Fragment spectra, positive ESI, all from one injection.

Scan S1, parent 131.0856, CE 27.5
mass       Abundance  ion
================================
53.039     1.4
56.966     1.9
57.034     2.3
65.039     2.2
85.085     4.1
91.055     100.0      C7H7+ loss of C3H4
92.058     4.4
95.050     2.7
103.055    19.4       C8H7+ loss of C2H4
104.058    1.4
109.066    1.1
113.079    1.8
115.055    7.5        C9H7+ loss of CH4
116.062    24.1       C9H8+•
117.066    2.1
128.062    2.4
129.070    15.5
131.086    63.7       precursor
Result: Composition C10H11+; not identified further. Estimated probability 1.00.

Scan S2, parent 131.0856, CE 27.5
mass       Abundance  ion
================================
53.039     1.3
91.055     100.0      C7H7+ loss of C3H4
92.058     3.7
103.055    6.8        C8H7+ loss of C2H4
115.055    4.4        C9H7+ loss of CH4
116.062    15.7       C9H8+•
128.062    1.4
129.070    12.1
131.086    61.9       precursor
Result: Composition C10H11+; not identified further. Estimated probability 1.00.

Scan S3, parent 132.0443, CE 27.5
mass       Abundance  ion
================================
51.024     3.8
53.039     17.7
55.019     1.2
57.034     1.0
77.039     4.9        C6H5+ loss of C2HNO
78.035     2.1
78.047     3.3
81.034     1.8
89.039     1.0
91.055     6.2
92.058     1.9
95.050     37.6
96.045     14.0
104.050    97.2       C7H6N+ loss of CO
105.034    1.0
105.046    7.5
105.058    25.2
105.070    8.6
106.029    1.6
120.045    1.0
123.068    3.5
132.044    100.0      precursor
Result: Composition C8H6NO+; not identified further. Estimated probability 1.00.

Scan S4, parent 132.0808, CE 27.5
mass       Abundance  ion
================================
53.039     3.2
56.050     3.6        C3H6N+ loss of C6H4
57.034     5.1
58.053     3.7
58.066     6.1
72.938     6.5
75.056     10.2
77.039     3.3        C6H5+ loss of C3H5N
79.055     8.2        C6H7+ loss of C3H3N
90.904     5.7
91.055     10.2       C7H7+ loss of C2H3N
95.050     6.7
103.055    7.5        C8H7+ loss of CH3N
104.050    8.1        C7H6N+ loss of C2H4
104.058    5.7
105.034    5.3
105.070    47.3       C8H9+ loss of HCN
115.055    31.0       C9H7+ loss of NH3
117.058    80.2       C8H7N+•
118.061    3.5
130.065    12.9
132.081    100.0      precursor
Result: Composition C9H10N+; not identified further. Estimated probability 1.00.

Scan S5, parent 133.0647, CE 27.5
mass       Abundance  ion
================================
51.024     1.1
53.040     6.5        C4H5+ loss of C5H4O
77.039     1.8
79.055     52.2       C6H7+ loss of C3H2O
80.058     1.4
91.055     5.2        C7H7+ loss of C2H2O
92.058     3.8
95.050     13.3       C6H7O+ loss of C3H2
103.055    30.9       C8H7+ loss of CH2O
105.045    2.2
105.070    100.0      C8H9+ loss of CO
106.074    2.4
123.081    32.7
124.084    1.1
133.065    21.0       precursor
Result: Composition C9H9O+; not identified further. Estimated probability 1.00.

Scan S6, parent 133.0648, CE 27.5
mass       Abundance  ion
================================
53.039     3.1
55.019     3.8
55.055     1.0
74.024     1.6
77.039     1.5
79.055     19.2       C6H7+ loss of C3H2O
91.055     8.9        C7H7+ loss of C2H2O
93.070     1.7
95.050     6.1        C6H7O+ loss of C3H2
103.055    13.6       C8H7+ loss of CH2O
105.034    1.3
105.045    1.3
105.070    100.0      C8H9+ loss of CO
106.074    3.9
107.049    1.1
115.054    6.4        C9H7+ loss of H2O
117.070    2.1
118.078    2.3
131.049    1.4
131.085    2.4
133.065    56.9       precursor
Result: Composition C9H9O+; not identified further. Estimated probability 1.00.

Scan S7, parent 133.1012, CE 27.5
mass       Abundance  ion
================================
53.039     2.0
55.019     1.8
55.055     3.5
58.053     1.6
65.039     1.5
74.024     3.0
77.039     1.5
79.055     12.7       C6H7+ loss of C4H6
91.055     32.1       C7H7+ loss of C3H6
93.070     7.1        C7H9+ loss of C3H4
95.050     5.6
98.060     1.7
103.055    8.3        C8H7+ loss of C2H6
105.070    100.0      C8H9+ loss of C2H4
106.073    3.9
107.086    1.5
115.055    9.0
116.062    1.7
117.070    10.3       C9H9+ loss of CH4
118.078    7.2
131.086    8.2
133.101    65.2       precursor
Result: Composition C10H13+; not identified further. Estimated probability 1.00.

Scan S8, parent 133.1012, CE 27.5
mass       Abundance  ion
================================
53.039     3.4
55.055     5.1        C4H7+ loss of C6H6
65.039     1.8
67.055     1.3
74.024     8.7
77.039     1.5
79.055     15.2       C6H7+ loss of C4H6
88.040     2.8
91.055     39.5       C7H7+ loss of C3H6
93.070     8.6        C7H9+ loss of C3H4
95.050     6.3
103.055    9.2        C8H7+ loss of C2H6
105.034    1.4
105.070    100.0      C8H9+ loss of C2H4
106.073    3.4
107.086    1.9
115.054    11.3
116.063    1.8
117.070    15.6       C9H9+ loss of CH4
118.078    12.9       C9H10+•
131.086    10.7
133.101    96.0       precursor
Result: Composition C10H13+; not identified further. Estimated probability 1.00.

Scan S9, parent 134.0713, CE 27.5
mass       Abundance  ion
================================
53.039     0.7        C4H5+ loss of C3H3N3
55.019     0.9
63.024     0.6        C5H3+ loss of C2H5N3
65.039     2.8        C5H5+ loss of C2H3N3
70.066     0.8
71.050     1.4
78.047     1.0
79.055     3.2        C6H7+ loss of CHN3
80.050     1.0        C5H6N+ loss of C2H2N2
87.056     0.7
89.039     9.3
91.055     1.2
92.050     13.2       C6H6N+ loss of CH2N2
93.058     2.5        C6H7N+•
93.070     0.6
95.050     2.1
98.061     1.9
107.050    3.4
107.061    3.5        C6H7N2+ loss of HCN
107.086    0.9
117.034    2.8
134.071    100.0      precursor
Result: C7H8N3+; most likely C7H7N3 as [M+H]+. No structure assigned. Estimated probability 0.95.
Possible structures for C7H7N3 [M+H]+ (probability): 2-Aminobenzimidazole, N=c1[nH]c2ccccc2[nH]1, p=0.16 | 1H-indazol-3-amine, Nc1n[nH]c2ccccc12, p=0.07 | none of these, p=0.77

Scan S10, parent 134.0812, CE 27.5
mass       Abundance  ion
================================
53.039     1.3
55.019     56.7       C3H3O+ loss of C2H9NO2
55.055     17.4       C4H7+ loss of CH5NO3
56.022     1.1
56.050     22.0       C3H6N+ loss of C2H6O3
57.034     2.5
69.034     2.0
70.030     1.1
70.066     46.9       C4H8N+ loss of CH2O2 + H2O
71.050     78.3       C4H7O+ loss of CH5NO2
74.024     27.4       C2H4NO2+ loss of C3H8O
74.061     1.1
75.028     1.2
79.055     2.0
88.040     11.4       C3H6NO2+ loss of C2H6O
98.061     100.0      C5H8NO+ loss of 2 H2O
99.045     19.7       C5H7O2+ loss of H2O + NH3
99.064     2.7
107.050    1.9
116.071    19.8       C5H10NO2+ loss of H2O
117.055    2.0
134.081    7.2        precursor
Result: C5H12NO3+; most likely C5H11NO3 as [M+H]+. No structure assigned. Estimated probability 0.98.
Possible structures for C5H11NO3 [M+H]+ (probability): 5-amino-4-hydroxypentanoic acid, NCC(O)CCC(=O)O, p=0.09 | 4-amino-5-hydroxypentanoic acid, NC(CO)CCC(=O)O, p=0.05 | none of these, p=0.86

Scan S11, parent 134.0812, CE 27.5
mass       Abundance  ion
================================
55.019     64.5       C3H3O+ loss of C2H9NO2
55.055     21.6       C4H7+ loss of CH5NO3
56.050     23.6       C3H6N+ loss of C2H6O3
57.034     3.6
69.034     1.7
70.066     53.2       C4H8N+ loss of CH2O2 + H2O
71.050     84.7       C4H7O+ loss of CH5NO2
73.029     1.6
74.024     8.2        C2H4NO2+ loss of C3H8O
88.040     4.7        C3H6NO2+ loss of C2H6O
98.061     100.0      C5H8NO+ loss of 2 H2O
99.045     21.4       C5H7O2+ loss of H2O + NH3
116.071    21.1       C5H10NO2+ loss of H2O
117.054    2.8
134.081    7.4        precursor
Result: C5H12NO3+; most likely C5H11NO3 as [M+H]+. No structure assigned. Estimated probability 0.98.
Possible structures for C5H11NO3 [M+H]+ (probability): 5-amino-4-hydroxypentanoic acid, NCC(O)CCC(=O)O, p=0.09 | 4-amino-5-hydroxypentanoic acid, NC(CO)CCC(=O)O, p=0.05 | none of these, p=0.86

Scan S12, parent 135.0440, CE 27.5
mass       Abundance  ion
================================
51.024     5.5        C4H3+ loss of C4H4O2
53.039     39.8       C4H5+ loss of C4H2O2
55.019     8.0        C3H3O+ loss of C5H4O
56.966     51.9
65.039     20.5       C5H5+ loss of C3H2O2
67.019     6.0        C4H3O+ loss of C4H4O
67.055     5.1
69.034     11.9       C4H5O+ loss of C4H2O
69.950     10.8
77.039     6.8        C6H5+ loss of C2H2O2
79.055     100.0      C6H7+ loss of C2O2
89.039     14.1       C7H5+ loss of CH2O2
91.055     41.0       C7H7+ loss of CO2
93.070     12.2
95.050     90.8
105.045    18.2
107.050    40.0       C7H7O+ loss of CO
107.086    14.7
109.011    8.5
115.054    5.9
128.062    34.6
135.044    55.6       precursor
Result: Composition C8H7O2+; not identified further. Estimated probability 1.00.
Possible structures (probability): 2-(hydroxymethyl)benzoic acid, O=C(O)c1ccccc1CO as [M+H-H2O]+, p=0.11 | Phthalide, O=C1OCc2ccccc21 as [M+H]+, p=0.05 | none of these, p=0.84

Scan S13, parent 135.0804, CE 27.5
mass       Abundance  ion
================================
53.039     5.2        C4H5+ loss of C5H6O
55.019     5.8        C3H3O+ loss of C6H8
65.039     12.0       C5H5+ loss of C4H6O
67.055     7.2        C5H7+ loss of C4H4O
68.050     4.4
69.952     4.9
79.055     54.7       C6H7+ loss of C3H4O
89.039     11.2       C7H5+ loss of C2H6O
91.055     100.0      C7H7+ loss of C2H4O
93.070     20.3       C7H9+ loss of C2H2O
95.050     15.2       C6H7O+ loss of C3H4
96.069     4.3
105.070    31.2       C8H9+ loss of CH2O
107.050    13.1       C7H7O+ loss of C2H4
107.086    57.3       C8H11+ loss of CO
109.065    13.0       C7H9O+ loss of C2H2
109.076    4.0
115.055    22.3
117.070    9.0        C9H9+ loss of H2O
119.061    5.9
119.086    4.4
135.080    83.6       precursor
Result: Composition C9H11O+; not identified further. Estimated probability 1.00.

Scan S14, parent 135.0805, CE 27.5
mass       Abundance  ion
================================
53.039     4.2        C4H5+ loss of C5H6O
55.019     12.7       C3H3O+ loss of C6H8
65.039     10.7       C5H5+ loss of C4H6O
67.055     9.4        C5H7+ loss of C4H4O
69.034     14.4       C4H5O+ loss of C5H6
79.055     52.4       C6H7+ loss of C3H4O
81.070     3.1
89.039     3.1
91.055     100.0      C7H7+ loss of C2H4O
92.058     2.5
93.070     17.9       C7H9+ loss of C2H2O
95.050     13.7       C6H7O+ loss of C3H4
105.070    30.2       C8H9+ loss of CH2O
107.050    11.7       C7H7O+ loss of C2H4
107.086    45.8       C8H11+ loss of CO
109.011    9.4
109.065    14.6       C7H9O+ loss of C2H2
115.055    26.1
117.070    17.8       C9H9+ loss of H2O
119.061    4.8
119.086    3.0
135.081    27.1       precursor
Result: Composition C9H11O+; not identified further. Estimated probability 1.00.

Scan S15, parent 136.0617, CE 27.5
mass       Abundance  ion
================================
54.035     1.0        C3H4N+ loss of C2H2N4
65.039     1.0
67.030     1.1        C3H3N2+ loss of C2H3N3
69.943     2.7
80.050     1.5
81.034     1.3
81.045     1.3        C4H5N2+ loss of CHN3
81.070     1.2
91.055     4.8
92.025     1.1        C4H2N3+ loss of CH4N2
92.050     1.3
94.041     7.2        C4H4N3+ loss of CH2N2
95.050     1.7
95.061     1.3
96.069     2.0
97.064     1.3
109.011    1.7
109.065    1.3
109.076    2.6
119.035    16.1       C5H3N4+ loss of NH3
122.037    2.5
136.062    100.0      precursor
Result: Composition C5H6N5+; not identified further. Estimated probability 1.00.

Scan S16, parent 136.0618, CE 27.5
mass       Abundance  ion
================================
67.030     0.9        C3H3N2+ loss of C2H3N3
91.055     5.9
92.025     1.2        C4H2N3+ loss of CH4N2
94.040     5.3        C4H4N3+ loss of CH2N2
109.051    1.1        C4H5N4+ loss of HCN
112.051    0.8
119.035    15.3       C5H3N4+ loss of NH3
136.062    100.0      precursor
Result: Composition C5H6N5+; not identified further. Class: Imidazopyrimidines. Estimated probability 1.00.

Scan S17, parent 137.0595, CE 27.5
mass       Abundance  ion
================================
53.039     11.1       C4H5+ loss of C4H4O2
65.039     13.3       C5H5+ loss of C3H4O2
67.055     9.9        C5H7+ loss of C3H2O2
69.034     31.3       C4H5O+ loss of C4H4O
79.055     71.1       C6H7+ loss of C2H2O2
81.034     6.1        C5H5O+ loss of C3H4O
81.071     100.0      C6H9+ loss of C2O2
82.074     3.5
91.055     28.2       C7H7+ loss of CH2O2
93.070     9.0        C7H9+ loss of CO2
94.042     22.0       C6H6O+•
94.066     13.0
95.050     11.3       C6H7O+ loss of C2H2O
95.086     13.5
107.049    6.3        C7H7O+ loss of CH2O
109.065    68.1       C7H9O+ loss of CO
109.102    5.2
110.061    9.9
119.050    3.7
120.045    2.6
122.036    8.1
137.060    73.1       precursor
Result: Composition C8H9O2+; not identified further. Estimated probability 1.00.

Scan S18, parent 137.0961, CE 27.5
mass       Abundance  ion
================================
65.039     6.8        C5H5+ loss of C4H8O
66.047     9.9
67.055     43.0       C5H7+ loss of C4H6O
79.055     17.8       C6H7+ loss of C3H6O
81.071     24.3       C6H9+ loss of C3H4O
91.055     39.0       C7H7+ loss of C2H6O
93.070     11.5       C7H9+ loss of C2H4O
94.042     65.9       C6H6O+•
94.066     11.1
95.050     13.8       C6H7O+ loss of C3H6
95.086     22.6       C7H11+ loss of C2H2O
97.064     10.2
107.050    33.9       C7H7O+ loss of C2H6
109.065    9.6        C7H9O+ loss of C2H4
109.101    28.3       C8H13+ loss of CO
110.060    9.5
110.072    7.4
119.086    16.9       C9H11+ loss of H2O
121.065    13.0       C8H9O+ loss of CH4
122.036    75.1
122.073    100.0      C8H10O+•
137.096    70.2       precursor
Result: C9H13O+; most likely C9H12O as [M+H]+. No structure assigned. Estimated probability 0.96.
Possible structures for C9H12O [M+H]+ (probability): Mesitol, Cc1cc(C)c(O)c(C)c1, p=0.40 | 2,4,4-trimethylcyclohexa-2,5-dien-1-one, CC1=CC(C)(C)C=CC1=O, p=0.20 | 2,3,6-Trimethylphenol, Cc1ccc(C)c(O)c1C, p=0.06 | 3,4,5-trimethylphenol, Cc1cc(O)cc(C)c1C, p=0.05 | 2,3,5-trimethylphenol, Cc1cc(C)c(C)c(O)c1, p=0.04 | none of these, p=0.25

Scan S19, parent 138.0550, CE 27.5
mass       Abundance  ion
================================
54.035     15.0       C3H4N+ loss of C4H4O2
55.055     13.5       C4H7+ loss of C3HNO2
56.050     88.9       C3H6N+ loss of C4H2O2
65.039     16.9       C5H5+ loss of C2H3NO2
68.050     21.9       C4H6N+ loss of C3H2O2
69.045     17.9
70.066     41.0
80.050     31.3       C5H6N+ loss of C2H2O2
81.045     17.8
82.066     12.5       C5H8N+ loss of C2O2
83.061     33.8
94.066     42.2       C6H8N+ loss of CO2
95.061     28.7
96.056     11.8
96.081     12.3
97.077     77.4
110.061    21.7       C6H8NO+ loss of CO
110.071    11.5
111.044    24.1       C6H7O2+ loss of HCN
111.092    13.2
121.076    51.6
138.055    100.0      precursor
Result: Composition C7H8NO2+; not identified further. Estimated probability 0.95.

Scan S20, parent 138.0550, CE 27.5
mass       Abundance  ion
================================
53.040     1.2        C4H5+ loss of C3H3NO2
65.039     2.4        C5H5+ loss of C2H3NO2
67.055     1.6        C5H7+ loss of C2HNO2
78.034     1.1        C5H4N+ loss of C2H4O2
92.050     4.0        C6H6N+ loss of CH2O2
93.058     2.0
94.066     27.3       C6H8N+ loss of CO2
95.069     0.5
96.045     4.6        C5H6NO+ loss of C2H2O
110.060    24.5       C6H8NO+ loss of CO
111.064    0.5
138.055    100.0      precursor
Result: Composition C7H8NO2+; not identified further. Class: Pyridines and derivatives. Estimated probability 1.00.

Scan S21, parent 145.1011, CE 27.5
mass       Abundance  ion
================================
53.039     5.6        C4H5+ loss of C7H8
56.966     4.5
57.034     4.5
62.930     6.6
67.055     4.7        C5H7+ loss of C6H6
71.050     10.2
81.034     5.4
85.029     4.8
91.055     46.2       C7H7+ loss of C4H6
99.044     23.5
103.055    6.0        C8H7+ loss of C3H6
105.070    100.0      C8H9+ loss of C3H4
115.055    31.3       C9H7+ loss of C2H6
116.063    13.1       C9H8+•
117.070    97.4       C9H9+ loss of C2H4
118.065    8.0
121.966    12.0
128.062    15.0
129.070    15.5       C10H9+ loss of CH4
130.078    65.2       C10H10+•
143.085    10.7
145.101    83.7       precursor
Result: Composition C11H13+; not identified further. Estimated probability 0.99.

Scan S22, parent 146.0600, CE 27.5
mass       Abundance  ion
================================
65.039     6.3        C5H5+ loss of C4H3NO
72.082     2.0
82.066     1.5
90.043     2.4
91.055     76.7       C7H7+ loss of C2HNO
92.058     1.0
117.058    7.5
118.065    100.0      C8H8N+ loss of CO
119.049    40.6       C8H7O+ loss of HCN
128.050    15.2       C9H6N+ loss of H2O
146.060    44.1       precursor
Result: Composition C9H8NO+; not identified further. Estimated probability 1.00.

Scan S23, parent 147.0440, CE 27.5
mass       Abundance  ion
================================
65.039     13.2       C5H5+ loss of C4H2O2
70.060     1.3
91.055     100.0      C7H7+ loss of C2O2
92.058     4.0
105.070    3.1
117.070    1.1
119.049    78.6       C8H7O+ loss of CO
119.086    4.5
120.053    3.2
147.044    23.0       precursor
Result: Composition C9H7O2+; not identified further. Estimated probability 1.00.

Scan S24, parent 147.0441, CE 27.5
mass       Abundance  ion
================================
65.039     14.3       C5H5+ loss of C4H2O2
91.055     100.0      C7H7+ loss of C2O2
92.058     3.9
119.049    75.4       C8H7O+ loss of CO
120.053    4.1
147.044    21.1       precursor
Result: Composition C9H7O2+; not identified further. Estimated probability 1.00.

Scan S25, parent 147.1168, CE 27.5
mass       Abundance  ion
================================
55.055     8.7        C4H7+ loss of C7H8
65.039     9.4        C5H5+ loss of C6H10
69.071     2.5
79.055     7.5        C6H7+ loss of C5H8
91.055     100.0      C7H7+ loss of C4H8
92.058     6.1
93.070     3.4
95.050     2.5
103.054    6.2        C8H7+ loss of C3H8
105.070    65.3       C8H9+ loss of C3H6
106.074    2.7
107.086    8.7        C8H11+ loss of C3H4
116.062    3.0
117.070    16.8       C9H9+ loss of C2H6
119.049    48.1
119.086    95.4       C9H11+ loss of C2H4
120.053    2.5
120.089    4.8
131.085    2.7
132.093    6.2
145.101    8.5
147.117    36.0       precursor
Result: Composition C11H15+; not identified further. Estimated probability 1.00.

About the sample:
Species named by the depositors: Artocarpus heterophyllus
MS platform: Q Exactive
Project: Reference metabolome of Artocarpus heterophyllus, several tissues, redundant spectra removed
